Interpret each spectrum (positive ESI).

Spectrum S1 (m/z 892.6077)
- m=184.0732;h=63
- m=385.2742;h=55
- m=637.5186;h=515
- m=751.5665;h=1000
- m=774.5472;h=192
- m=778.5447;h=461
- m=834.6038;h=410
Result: Not annotated. It comes off at 6.6 min.

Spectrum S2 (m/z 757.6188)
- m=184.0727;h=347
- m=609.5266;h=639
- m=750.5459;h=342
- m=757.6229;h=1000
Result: Fragments are those of a sphingomyelin. Mass fits SM 38:2;O2, C43H85N2O6P, as [M+H]+. It comes off at 6.6 min.
Fragment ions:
  184.0727: C5H15NO4P+
  757.6229: precursor

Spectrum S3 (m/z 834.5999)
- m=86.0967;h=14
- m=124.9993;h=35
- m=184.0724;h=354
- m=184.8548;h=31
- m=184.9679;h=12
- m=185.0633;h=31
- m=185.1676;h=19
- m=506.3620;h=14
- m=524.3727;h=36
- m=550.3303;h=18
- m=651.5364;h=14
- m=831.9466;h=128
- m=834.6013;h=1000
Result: Lipid: PC 40:6 (C48H84NO8P, [M+H]+). May be an in-source fragment of S1. It comes off at 6.6 min.
Fragment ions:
  86.0967: C5H12N+
  124.9993: C2H6O4P+
  184.0724: C9H12O4+•
  550.3303: C30H49NO6P+
  834.6013: precursor

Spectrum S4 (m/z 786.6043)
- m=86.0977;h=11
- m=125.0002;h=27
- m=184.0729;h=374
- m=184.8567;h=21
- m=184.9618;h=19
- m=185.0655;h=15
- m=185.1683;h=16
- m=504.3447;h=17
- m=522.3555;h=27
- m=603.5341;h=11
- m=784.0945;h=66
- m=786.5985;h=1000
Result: PC 36:2, C44H84NO8P, [M+H]+; phosphatidylcholine by its class-specific fragments. It comes off at 6.7 min.
Fragment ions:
  125.0002: C2H6O4P+
  184.0729: C5H15NO4P+
  504.3447: C26H51NO6P+
  522.3555: C26H53NO7P+
  786.5985: precursor

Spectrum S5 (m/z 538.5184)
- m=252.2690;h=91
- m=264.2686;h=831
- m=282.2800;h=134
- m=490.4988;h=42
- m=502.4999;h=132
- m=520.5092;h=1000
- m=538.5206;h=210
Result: Lipid: Cer 18:1;O2/16:0 (C34H67NO3, [M+H]+). It comes off at 6.7 min.
Fragment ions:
  252.2690: C17H34N+
  264.2686: C18H34N+
  282.2800: C18H36NO+
  490.4988: C33H64NO+
  502.4999: C34H64NO+
  520.5092: C34H66NO2+
  538.5206: precursor

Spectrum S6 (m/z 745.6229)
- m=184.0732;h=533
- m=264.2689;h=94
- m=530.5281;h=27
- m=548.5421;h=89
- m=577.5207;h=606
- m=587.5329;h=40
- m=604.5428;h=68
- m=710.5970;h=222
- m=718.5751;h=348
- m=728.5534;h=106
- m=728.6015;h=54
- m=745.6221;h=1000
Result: Fragments are those of a sphingomyelin. Mass fits SM 37:1;O2, C42H85N2O6P, as [M+H]+. It comes off at 6.8 min.
Fragment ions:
  184.0732: C5H15NO4P+
  264.2689: C18H34N+
  530.5281: C36H68NO+
  548.5421: C36H70NO2+
  604.5428: C35H75NO4P+
  745.6221: precursor

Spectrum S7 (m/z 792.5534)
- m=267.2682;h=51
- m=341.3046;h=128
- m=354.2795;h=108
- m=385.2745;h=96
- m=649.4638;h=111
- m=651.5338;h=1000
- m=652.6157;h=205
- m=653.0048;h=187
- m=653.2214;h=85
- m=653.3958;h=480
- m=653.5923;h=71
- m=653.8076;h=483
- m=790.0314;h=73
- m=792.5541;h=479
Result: Fragments are those of a phosphatidylethanolamine. Mass fits PE 40:6, C45H78NO8P, as [M+H]+. It comes off at 6.8 min.
Fragment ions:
  267.2682: C18H35O+
  341.3046: C21H41O3+
  354.2795: C24H36NO+
  385.2745: C25H37O3+
  792.5541: precursor

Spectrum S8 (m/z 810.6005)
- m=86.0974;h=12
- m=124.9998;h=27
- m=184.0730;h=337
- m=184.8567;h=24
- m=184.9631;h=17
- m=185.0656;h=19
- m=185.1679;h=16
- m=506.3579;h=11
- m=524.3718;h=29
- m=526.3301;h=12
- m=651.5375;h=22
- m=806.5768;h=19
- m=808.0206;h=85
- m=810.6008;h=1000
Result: Level 3: PC 38:4 | C46H84NO8P | [M+H]+. It comes off at 6.8 min.
Fragment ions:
  124.9998: C2H6O4P+
  184.0730: C5H15NO4P+
  524.3718: C26H55NO7P+
  651.5375: C43H71O4+
  810.6008: precursor

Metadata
Source: Mus musculus
Material: retinal tissue
Genotype: wild type
Time: 1 year old
Project: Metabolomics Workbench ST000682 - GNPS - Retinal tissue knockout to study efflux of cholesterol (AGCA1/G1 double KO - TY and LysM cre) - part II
